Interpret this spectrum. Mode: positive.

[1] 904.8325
67.0550|258 C5H7+
69.0706|292 C5H9+
71.0863|368 C5H11+
81.0705|708 C6H9+
83.0861|537 C6H11+
85.1018|330 C6H13+
93.0704|140 C7H9+
95.0860|999 C7H11+
97.1016|571 C7H13+
107.0858|132 C8H11+
109.1015|614 C8H13+
111.0805|99 C7H11O+
111.1171|266 C8H15+
121.1014|485 C9H13+
123.1171|352
135.1170|410 C10H15+
137.1325|182 C10H17+
149.0188|121
149.1326|194 C11H17+
151.1485|118 C11H19+
247.2421|121 C18H31+
265.2524|223 C18H33O+
313.2739|116 C19H37O3+
341.3048|125 C21H41O3+
603.5353|273 C39H71O4+
604.5387|199
605.5489|398
606.5543|118
Result: Lipid: TG 54:2 (C57H106O6, [M+NH4]+). Only the total of carbons and double bonds is known. Observed at 12.2 min.

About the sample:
Organism or sample type: Mus musculus
Acquired on: Q Exactive Plus
Sample metadata: material: cells; dose: 0; strain: Neuro-2a; treatment: untreated control
Title: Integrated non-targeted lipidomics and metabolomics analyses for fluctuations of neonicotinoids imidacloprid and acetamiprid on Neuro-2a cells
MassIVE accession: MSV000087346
